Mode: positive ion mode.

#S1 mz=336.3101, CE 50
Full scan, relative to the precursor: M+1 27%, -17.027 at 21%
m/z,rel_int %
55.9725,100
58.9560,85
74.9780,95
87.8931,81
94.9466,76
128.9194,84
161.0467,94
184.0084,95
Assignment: Not annotated. Observed at 751 s.

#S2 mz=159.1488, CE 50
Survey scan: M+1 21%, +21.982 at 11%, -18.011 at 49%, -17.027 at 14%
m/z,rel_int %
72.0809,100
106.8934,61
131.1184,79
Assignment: Composition C8H19N2O+; not identified further. Observed at 760 s.
Peak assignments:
- m/z 72.0809 C4H10N+ (loss of C4H9NO)
- m/z 131.1184 C6H15N2O+ (loss of C2H4)

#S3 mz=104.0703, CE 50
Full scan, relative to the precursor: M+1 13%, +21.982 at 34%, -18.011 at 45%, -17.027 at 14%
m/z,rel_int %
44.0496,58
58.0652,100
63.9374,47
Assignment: Composition C4H10NO2+; not identified further. Observed at 800 s.
Peak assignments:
- m/z 44.0496 C2H6N+ (loss of C2H4O2)
- m/z 58.0652 C3H8N+ (loss of CH2O2)
Candidates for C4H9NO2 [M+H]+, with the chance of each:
- N-Ethylglycine, CCNCC(=O)O, p=0.25
- Dimethylglycine, CN(C)CC(=O)O, p=0.05
- something else, p=0.70

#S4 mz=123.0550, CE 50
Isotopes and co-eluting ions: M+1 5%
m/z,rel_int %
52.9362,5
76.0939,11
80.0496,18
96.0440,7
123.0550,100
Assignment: Likely formula C6H6N2O ([M+H]+, ion C6H7N2O+). Observed at 1008 s.
Peak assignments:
- m/z 80.0496 C5H6N+ (loss of HNCO)
- m/z 96.0440 C5H6NO+ (loss of HCN)
- m/z 123.0550 precursor
Candidates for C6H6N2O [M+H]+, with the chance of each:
- Nicotinamide, NC(=O)c1cccnc1, p=0.30
- Isonicotinamide, NC(=O)c1ccncc1, p=0.27
- something else, p=0.43

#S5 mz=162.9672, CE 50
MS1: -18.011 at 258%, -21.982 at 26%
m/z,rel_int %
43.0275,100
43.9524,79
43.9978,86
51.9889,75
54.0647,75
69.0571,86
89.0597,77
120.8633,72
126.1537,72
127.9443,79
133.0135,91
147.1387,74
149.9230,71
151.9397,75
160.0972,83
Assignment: No confident match or formula. Observed at 1031 s.

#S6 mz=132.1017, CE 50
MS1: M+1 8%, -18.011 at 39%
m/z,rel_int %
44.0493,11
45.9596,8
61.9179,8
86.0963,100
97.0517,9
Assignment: Likely formula C6H13NO2 ([M+H]+, ion C6H14NO2+). Class: Carboxylic acids and derivatives. Observed at 1032 s.
Peak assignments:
- m/z 44.0493 C2H6N+ (loss of C4H8O2)
- m/z 86.0963 C5H12N+ (loss of CH2O2)
Candidates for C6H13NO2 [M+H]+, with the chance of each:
- Leucine, CC(C)CC(N)C(=O)O, p=0.26
- something else, p=0.74

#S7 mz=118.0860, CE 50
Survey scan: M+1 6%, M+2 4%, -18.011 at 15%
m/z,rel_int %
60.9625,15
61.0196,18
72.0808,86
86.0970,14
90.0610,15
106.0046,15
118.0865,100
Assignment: Composition C5H12NO2+; not identified further. Observed at 1185 s.
Peak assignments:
- m/z 72.0808 C4H10N+ (loss of CH2O2)
- m/z 118.0865 precursor

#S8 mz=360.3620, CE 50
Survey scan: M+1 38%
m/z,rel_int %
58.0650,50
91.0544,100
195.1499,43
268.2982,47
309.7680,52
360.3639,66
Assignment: Composition C25H46N+; not identified further. Class: Benzene and substituted derivatives. Observed at 1195 s.
Peak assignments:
- m/z 58.0650 C3H8N+
- m/z 91.0544 C7H7+
- m/z 360.3639 precursor

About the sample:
Acquired on: Thermo Orbitrap Exploris 240
Sample: run type: blank
Title: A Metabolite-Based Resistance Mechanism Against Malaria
